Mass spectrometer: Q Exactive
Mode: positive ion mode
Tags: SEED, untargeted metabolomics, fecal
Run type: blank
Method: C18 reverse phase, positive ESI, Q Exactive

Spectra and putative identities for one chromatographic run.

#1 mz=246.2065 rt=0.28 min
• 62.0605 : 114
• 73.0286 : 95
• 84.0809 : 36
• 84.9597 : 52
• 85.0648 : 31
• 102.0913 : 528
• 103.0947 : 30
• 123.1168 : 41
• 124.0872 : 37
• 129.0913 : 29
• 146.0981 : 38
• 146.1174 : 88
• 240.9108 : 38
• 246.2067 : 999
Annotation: Main product ions: 102.0913 C5H12NO+, 73.0286 C3H5O2+, 62.0605 C2H8NO+. The ion is C13H28NO3+. Estimated probability 0.95.

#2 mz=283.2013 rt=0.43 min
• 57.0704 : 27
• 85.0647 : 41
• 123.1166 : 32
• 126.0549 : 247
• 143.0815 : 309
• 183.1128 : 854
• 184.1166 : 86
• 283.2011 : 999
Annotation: Fragments: 183.1128 C9H15N2O2+, 143.0815 C6H11N2O2+. Likely formula C15H26N2O3 ([M+H]+, ion C15H27N2O3+). Estimated probability 0.93.
Chance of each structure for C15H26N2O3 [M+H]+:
CC1(C)CC(O)CC(C)(C)N1CCN1C(=O)CCC1=O (in silico) (14%)
none of these (86%)

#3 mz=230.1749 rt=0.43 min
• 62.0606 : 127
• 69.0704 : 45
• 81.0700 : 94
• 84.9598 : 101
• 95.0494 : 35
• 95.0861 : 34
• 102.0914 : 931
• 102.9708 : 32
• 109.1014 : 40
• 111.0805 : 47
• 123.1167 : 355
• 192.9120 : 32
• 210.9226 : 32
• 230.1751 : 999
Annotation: The ion is C12H24NO3+. Estimated probability 0.99.

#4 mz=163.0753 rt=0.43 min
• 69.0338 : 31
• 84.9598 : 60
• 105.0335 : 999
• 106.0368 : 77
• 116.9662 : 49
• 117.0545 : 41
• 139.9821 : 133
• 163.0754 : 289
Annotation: The ion is C10H11O2+. Possibly formed in the source. Estimated probability 1.00.

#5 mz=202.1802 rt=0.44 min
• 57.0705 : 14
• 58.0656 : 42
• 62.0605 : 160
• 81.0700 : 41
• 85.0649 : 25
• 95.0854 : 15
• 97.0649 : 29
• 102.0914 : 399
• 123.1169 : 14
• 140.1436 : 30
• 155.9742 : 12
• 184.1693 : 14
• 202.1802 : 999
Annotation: Tentative: 4-Hydroxy-1-(2-hydroxyethyl)-2,2,6,6-tetramethylpiperidine (C11H23NO2, [M+H]+), CC1(C)CC(O)CC(C)(C)N1CCO, or a close isomer.

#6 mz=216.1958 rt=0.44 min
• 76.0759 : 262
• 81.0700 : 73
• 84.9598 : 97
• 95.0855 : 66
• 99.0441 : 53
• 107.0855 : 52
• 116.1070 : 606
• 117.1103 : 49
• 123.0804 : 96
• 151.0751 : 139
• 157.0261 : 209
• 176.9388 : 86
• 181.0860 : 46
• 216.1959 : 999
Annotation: Likely formula C12H25NO2 ([M+H]+, ion C12H26NO2+). Estimated probability 0.91.

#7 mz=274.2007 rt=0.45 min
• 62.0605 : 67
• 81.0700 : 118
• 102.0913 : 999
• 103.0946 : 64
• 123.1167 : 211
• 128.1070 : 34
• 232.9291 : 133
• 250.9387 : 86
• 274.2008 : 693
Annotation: Main product ions: 123.1167 C9H15+, 81.0700 C6H9+. The ion is C14H28NO4+. Estimated probability 0.97.

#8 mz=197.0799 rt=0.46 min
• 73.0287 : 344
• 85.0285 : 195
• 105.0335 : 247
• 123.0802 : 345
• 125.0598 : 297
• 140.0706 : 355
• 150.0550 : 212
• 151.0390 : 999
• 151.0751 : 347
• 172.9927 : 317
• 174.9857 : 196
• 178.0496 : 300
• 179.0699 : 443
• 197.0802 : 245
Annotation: Assigned ions: 179.0699 C10H11O3+, 151.0751 C9H11O2+, 151.0390 C8H7O3+, 125.0598 C7H9O2+, 123.0802 C8H11O+, 73.0287 C3H5O2+. The ion is C10H13O4+. Estimated probability 0.98.
Chance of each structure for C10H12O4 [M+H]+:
Cantharidin, CC12C(=O)OC(=O)C1(C)C1CCC2O1 (25%)
beta-Hydroxypropiovanillone, COc1cc(C(=O)CCO)ccc1O (5%)
Curvulide B1, CC1OC(=O)C=CC(O)C=CC2OC12 (3%)
none of these (67%)

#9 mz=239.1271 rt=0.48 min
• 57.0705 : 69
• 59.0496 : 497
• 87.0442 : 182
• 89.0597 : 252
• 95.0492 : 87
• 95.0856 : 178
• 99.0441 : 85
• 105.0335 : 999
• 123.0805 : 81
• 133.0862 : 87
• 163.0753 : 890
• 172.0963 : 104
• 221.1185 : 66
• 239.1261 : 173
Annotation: Fragments: 163.0753 C10H11O2+, 105.0335 C7H5O+, 95.0856 C7H11+, 89.0597 C4H9O2+, 87.0442 C4H7O2+, 59.0496 C3H7O+. Likely formula C13H18O4 ([M+H]+, ion C13H19O4+). Class: Benzene and substituted derivatives. Estimated probability 0.95.
Chance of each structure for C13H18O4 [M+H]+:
1-(2-hydroxypropoxy)propan-2-yl benzoate, CC(O)COCC(C)OC(=O)c1ccccc1 (10%)
none of these (90%)

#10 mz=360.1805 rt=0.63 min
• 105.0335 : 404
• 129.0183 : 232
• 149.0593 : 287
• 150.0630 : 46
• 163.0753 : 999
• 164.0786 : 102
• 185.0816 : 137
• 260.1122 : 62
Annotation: Peaks explained: 163.0753 C10H11O2+, 149.0593 C9H9O2+, 105.0335 C7H5O+. Likely formula C20H22O5 ([M+NH4]+, ion C20H26NO5+). Class: Benzene and substituted derivatives. Estimated probability 0.94.
Chance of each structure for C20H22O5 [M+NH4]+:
Di(propylene glycol) dibenzoate, CC(COCC(C)OC(=O)c1ccccc1)OC(=O)c1ccccc1 (30%)
2-(2-benzoyloxypropoxy)propyl benzoate, CC(COC(=O)c1ccccc1)OCC(C)OC(=O)c1ccccc1 (14%)
3-(3-benzoyloxypropoxy)propyl benzoate, O=C(OCCCOCCCOC(=O)c1ccccc1)c1ccccc1 (8%)
2-(1-benzoyloxypropan-2-yloxy)propyl benzoate, CC(COC(=O)c1ccccc1)OC(C)COC(=O)c1ccccc1 (7%)
none of these (41%)

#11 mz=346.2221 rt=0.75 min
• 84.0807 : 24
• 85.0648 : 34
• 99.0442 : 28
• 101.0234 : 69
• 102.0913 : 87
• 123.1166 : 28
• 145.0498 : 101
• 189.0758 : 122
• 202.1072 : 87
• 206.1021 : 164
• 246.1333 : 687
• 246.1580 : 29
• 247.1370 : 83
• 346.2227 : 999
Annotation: Fragments: 246.1333 C11H20NO5+, 206.1021 C8H16NO5+, 189.0758 C8H13O5+. Likely formula C17H31NO6 ([M+H]+, ion C17H32NO6+). Estimated probability 0.96.
Chance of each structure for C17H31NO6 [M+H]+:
CC1(C)CC(O)CC(C)(C)N1CCOC(=O)CCC(=O)OCCO (in silico) (16%)
COC(=O)CC(OCCN1C(C)(C)CC(O)CC1(C)C)C(=O)OC (5%)
none of these (79%)

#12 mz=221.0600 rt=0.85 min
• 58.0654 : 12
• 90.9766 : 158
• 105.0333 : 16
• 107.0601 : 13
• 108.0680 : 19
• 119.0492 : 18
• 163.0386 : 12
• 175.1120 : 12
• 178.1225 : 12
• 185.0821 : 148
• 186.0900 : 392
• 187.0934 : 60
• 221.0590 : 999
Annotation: Likely formula C10H9ClN4 ([M+H]+, ion C10H10ClN4+). Estimated probability 0.91.
Chance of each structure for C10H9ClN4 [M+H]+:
4-N-(5-chloropyrimidin-2-yl)benzene-1,4-diamine, Nc1ccc(Nc2ncc(Cl)cn2)cc1 (27%)
Nc1ccc(Nc2nccc(Cl)n2)cc1 (in silico) (12%)
4-N-(6-chloropyridazin-3-yl)benzene-1,4-diamine, Nc1ccc(Nc2ccc(Cl)nn2)cc1 (3%)
none of these (58%)

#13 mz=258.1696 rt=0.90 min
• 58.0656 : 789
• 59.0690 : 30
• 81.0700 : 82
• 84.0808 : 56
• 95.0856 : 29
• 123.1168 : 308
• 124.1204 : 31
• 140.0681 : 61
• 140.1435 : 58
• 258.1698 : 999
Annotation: Fragment formulas: 140.1435 C9H18N+, 123.1168 C9H15+, 95.0856 C7H11+, 84.0808 C5H10N+, 81.0700 C6H9+, 58.0656 C3H8N+. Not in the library, but it fragments like 2,2,6,6-Tetramethyl-4-piperidinyl methacrylate (C=C(C)C(=O)OC1CC(C)(C)NC(C)(C)C1) offset by +31.9898 = +O2. Formula C13H23NO4, [M+H]+. Probably two more oxygens; the site is not known.

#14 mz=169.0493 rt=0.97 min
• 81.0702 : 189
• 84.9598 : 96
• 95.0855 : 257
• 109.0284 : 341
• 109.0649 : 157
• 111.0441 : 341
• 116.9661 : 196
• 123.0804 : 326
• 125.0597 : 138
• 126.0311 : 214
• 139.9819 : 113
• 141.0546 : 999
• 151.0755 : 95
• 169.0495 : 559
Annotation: Peaks explained: 141.0546 C7H9O3+, 109.0284 C6H5O2+. Likely formula C8H8O4 ([M+H]+, ion C8H9O4+). Estimated probability 0.95.
Chance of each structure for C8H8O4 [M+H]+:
2,6-Dimethoxyquinone, COC1=CC(=O)C=C(OC)C1=O (17%)
2,5-Dimethoxy-1,4-benzoquinone, COC1=CC(=O)C(OC)=CC1=O (10%)
4,5-dimethoxycyclohexa-3,5-diene-1,2-dione, COC1=CC(=O)C(=O)C=C1OC (4%)
3,5-dimethoxycyclohexa-3,5-diene-1,2-dione, COC1=CC(=O)C(=O)C(OC)=C1 (4%)
2,3-Dimethoxy-1,4-benzoquinone, COC1=C(OC)C(=O)C=CC1=O (3%)
none of these (62%)

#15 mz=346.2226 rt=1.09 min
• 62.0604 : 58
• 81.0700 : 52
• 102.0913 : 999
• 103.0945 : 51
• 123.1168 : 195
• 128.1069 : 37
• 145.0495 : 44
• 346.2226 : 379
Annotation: Likely formula C17H31NO6 ([M+H]+, ion C17H32NO6+). Estimated probability 0.99.
Chance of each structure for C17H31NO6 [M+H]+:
CC1(C)CC(OC(=O)CCC(=O)OCCO)CC(C)(C)N1CCO (in silico) (16%)
CC1(C)CC(OCCOC(=O)CCC(=O)O)CC(C)(C)N1CCO (in silico) (5%)
none of these (79%)

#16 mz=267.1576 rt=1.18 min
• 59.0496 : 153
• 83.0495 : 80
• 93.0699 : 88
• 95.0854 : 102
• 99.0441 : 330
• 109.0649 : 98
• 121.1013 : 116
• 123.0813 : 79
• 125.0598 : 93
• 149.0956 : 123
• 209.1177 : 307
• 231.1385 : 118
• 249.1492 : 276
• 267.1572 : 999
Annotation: The ion is C15H23O4+. Estimated probability 1.00.
Chance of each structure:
Dihydroartemisinin, CC1CCC2C(C)C(O)OC3OC4(C)CCC1C32OO4 as [M+H-H2O]+ (6%)
CC1=COC2OC3(C)CCC4C(C)CCC1C24OO3 as [M+H]+ (6%)
none of these (88%)

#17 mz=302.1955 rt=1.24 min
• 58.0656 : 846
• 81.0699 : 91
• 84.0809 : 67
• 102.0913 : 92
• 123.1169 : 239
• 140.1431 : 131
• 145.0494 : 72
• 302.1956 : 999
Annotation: Likely formula C15H27NO5 ([M+H]+, ion C15H28NO5+). Class: Fatty Acyls. Estimated probability 0.97.
Chance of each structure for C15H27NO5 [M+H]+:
CC1(C)CC(OC(=O)CCC(=O)OCCO)CC(C)(C)N1 (45%)
CC1(C)CC(OCCOC(=O)CCC(=O)O)CC(C)(C)N1 (in silico) (3%)
none of these (52%)

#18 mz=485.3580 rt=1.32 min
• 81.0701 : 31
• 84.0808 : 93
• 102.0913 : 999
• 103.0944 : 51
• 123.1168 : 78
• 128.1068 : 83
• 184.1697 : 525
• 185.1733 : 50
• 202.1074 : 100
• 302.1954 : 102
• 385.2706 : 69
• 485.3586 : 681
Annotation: Peaks explained: 302.1954 C15H28NO5+, 184.1697 C11H22NO+, 102.0913 C5H12NO+. Likely formula C26H48N2O6 ([M+H]+, ion C26H49N2O6+). Class: Piperidines. Estimated probability 0.97.
Chance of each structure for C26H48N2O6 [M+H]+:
CC1(C)CC(OC(=O)CCC(=O)OC2CC(C)(C)N(CCO)C(C)(C)C2)CC(C)(C)N1CCO (49%)
CCON1C(C)(C)CC(OC(=O)CCC(=O)OC2CC(C)(C)N(OCC)C(C)(C)C2)CC1(C)C (5%)
none of these (46%)

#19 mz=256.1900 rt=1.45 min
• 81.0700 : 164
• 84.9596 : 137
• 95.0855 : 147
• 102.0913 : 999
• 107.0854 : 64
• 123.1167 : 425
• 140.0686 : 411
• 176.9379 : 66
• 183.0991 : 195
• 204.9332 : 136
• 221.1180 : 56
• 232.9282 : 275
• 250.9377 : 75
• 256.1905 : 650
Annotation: No annotation.

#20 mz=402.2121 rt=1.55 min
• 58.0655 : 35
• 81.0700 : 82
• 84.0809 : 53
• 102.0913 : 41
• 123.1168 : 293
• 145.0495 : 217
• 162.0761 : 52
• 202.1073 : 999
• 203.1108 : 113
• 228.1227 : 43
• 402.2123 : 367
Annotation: Likely formula C19H31NO8 ([M+H]+, ion C19H32NO8+). Class: Carboxylic acids and derivatives. Estimated probability 0.98.
Chance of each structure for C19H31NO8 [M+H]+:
CC1(C)CC(OC(=O)CCC(=O)O)CC(C)(C)N1CCOC(=O)CCC(=O)O (in silico) (22%)
none of these (78%)

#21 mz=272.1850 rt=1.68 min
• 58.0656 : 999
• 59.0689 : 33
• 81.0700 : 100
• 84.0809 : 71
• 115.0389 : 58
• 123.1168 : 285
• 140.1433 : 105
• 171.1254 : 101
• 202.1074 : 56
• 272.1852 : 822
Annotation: Likely formula C14H25NO4 ([M+H]+, ion C14H26NO4+). Class: Fatty Acyls. Estimated probability 0.97.
Chance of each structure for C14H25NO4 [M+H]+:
COC(=O)CCC(=O)OC1CC(C)(C)NC(C)(C)C1 (25%)
CC1(C)CC(OC(=O)CCCC(=O)O)CC(C)(C)N1 (23%)
CC(CC(=O)OC1CC(C)(C)NC(C)(C)C1)C(=O)O (4%)
none of these (48%)

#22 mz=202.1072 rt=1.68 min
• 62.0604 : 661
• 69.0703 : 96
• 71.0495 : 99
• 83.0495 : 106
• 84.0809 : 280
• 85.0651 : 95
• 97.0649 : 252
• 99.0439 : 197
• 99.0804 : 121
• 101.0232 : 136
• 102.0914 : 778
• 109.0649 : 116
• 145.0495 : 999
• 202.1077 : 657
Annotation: Peaks explained: 145.0495 C6H9O4+, 102.0914 C5H12NO+, 84.0809 C5H10N+, 62.0604 C2H8NO+. The ion is C9H16NO4+. Estimated probability 0.97.

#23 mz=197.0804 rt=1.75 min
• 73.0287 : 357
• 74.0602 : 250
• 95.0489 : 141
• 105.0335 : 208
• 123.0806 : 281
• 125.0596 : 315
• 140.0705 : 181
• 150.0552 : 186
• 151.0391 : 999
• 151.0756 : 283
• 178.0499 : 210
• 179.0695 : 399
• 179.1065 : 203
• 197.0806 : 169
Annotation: Main product ions: 179.0695 C10H11O3+, 151.0391 C8H7O3+, 73.0287 C3H5O2+. The ion is C10H13O4+. Estimated probability 1.00.

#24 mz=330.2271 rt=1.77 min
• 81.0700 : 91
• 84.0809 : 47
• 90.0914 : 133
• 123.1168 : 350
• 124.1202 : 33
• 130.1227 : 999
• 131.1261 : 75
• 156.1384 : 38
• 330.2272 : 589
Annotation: Assigned ions: 130.1227 C7H16NO+, 123.1168 C9H15+. Likely formula C17H31NO5 ([M+H]+, ion C17H32NO5+). Estimated probability 0.98.

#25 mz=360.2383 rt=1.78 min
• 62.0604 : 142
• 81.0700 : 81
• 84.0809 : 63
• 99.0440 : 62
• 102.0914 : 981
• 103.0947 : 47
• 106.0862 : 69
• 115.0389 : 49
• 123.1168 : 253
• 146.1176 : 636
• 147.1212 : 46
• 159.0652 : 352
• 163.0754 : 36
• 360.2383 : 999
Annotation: Likely formula C18H33NO6 ([M+H]+, ion C18H34NO6+). Estimated probability 0.98.
Chance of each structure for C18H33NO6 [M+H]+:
COC(=O)CCC(=O)OC1CC(C)(C)N(OCC(C)(C)O)C(C)(C)C1 (4%)
CC(C)(O)CON1C(C)(C)CC(OC(=O)CCCC(=O)O)CC1(C)C (3%)
CC1(C)CC(O)CC(C)(C)N1CCOCCOC(=O)CCCC(=O)O (in silico) (3%)
none of these (90%)

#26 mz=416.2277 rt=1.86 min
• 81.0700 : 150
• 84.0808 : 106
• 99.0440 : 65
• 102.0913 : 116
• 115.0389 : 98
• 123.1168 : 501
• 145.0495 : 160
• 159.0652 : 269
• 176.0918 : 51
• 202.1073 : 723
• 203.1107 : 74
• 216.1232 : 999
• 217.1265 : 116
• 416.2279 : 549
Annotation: Assigned ions: 216.1232 C10H18NO4+, 202.1073 C9H16NO4+, 123.1168 C9H15+. Likely formula C20H33NO8 ([M+H]+, ion C20H34NO8+). Estimated probability 0.97.
Chance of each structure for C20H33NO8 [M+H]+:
COC(=O)CCC(=O)OCCN1C(C)(C)CC(OC(=O)CCC(=O)O)CC1(C)C (in silico) (17%)
none of these (83%)

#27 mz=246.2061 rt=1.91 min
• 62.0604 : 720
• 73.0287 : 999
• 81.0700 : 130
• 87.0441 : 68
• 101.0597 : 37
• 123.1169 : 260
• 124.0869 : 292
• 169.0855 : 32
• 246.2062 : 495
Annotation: The ion is C13H28NO3+. Estimated probability 0.99.

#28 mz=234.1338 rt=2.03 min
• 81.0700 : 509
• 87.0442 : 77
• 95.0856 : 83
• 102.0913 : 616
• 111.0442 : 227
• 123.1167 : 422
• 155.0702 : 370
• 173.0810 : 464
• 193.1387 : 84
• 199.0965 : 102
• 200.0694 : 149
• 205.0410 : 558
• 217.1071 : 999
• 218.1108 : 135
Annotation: The ion is C10H20NO5+. Estimated probability 0.93.

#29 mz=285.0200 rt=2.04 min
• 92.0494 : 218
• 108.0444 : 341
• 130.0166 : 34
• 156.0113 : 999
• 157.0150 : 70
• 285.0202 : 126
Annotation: Assigned ions: 156.0113 C6H6NO2S+, 108.0444 C6H6NO+. Sulfachloropyridazine, C10H9ClN4O2S, [M+H]+, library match (level 2). SMILES Nc1ccc(S(=O)(=O)Nc2ccc(Cl)nn2)cc1 The isomer Sulfaclozine (Nc1ccc(S(=O)(=O)Nc2cncc(Cl)n2)cc1) fits about as well. Class: Benzenoids / Benzene and substituted derivatives.

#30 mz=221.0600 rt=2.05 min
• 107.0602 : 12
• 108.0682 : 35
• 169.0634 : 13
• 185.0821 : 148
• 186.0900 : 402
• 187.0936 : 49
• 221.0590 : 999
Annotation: Likely formula C10H9ClN4 ([M+H]+, ion C10H10ClN4+). Estimated probability 0.98.
Chance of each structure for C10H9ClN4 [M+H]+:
4-N-(6-chloropyridazin-3-yl)benzene-1,4-diamine, Nc1ccc(Nc2ccc(Cl)nn2)cc1 (25%)
4-N-(5-chloropyrimidin-2-yl)benzene-1,4-diamine, Nc1ccc(Nc2ncc(Cl)cn2)cc1 (4%)
Nc1ccc(Nc2nccc(Cl)n2)cc1 (in silico) (3%)
none of these (68%)
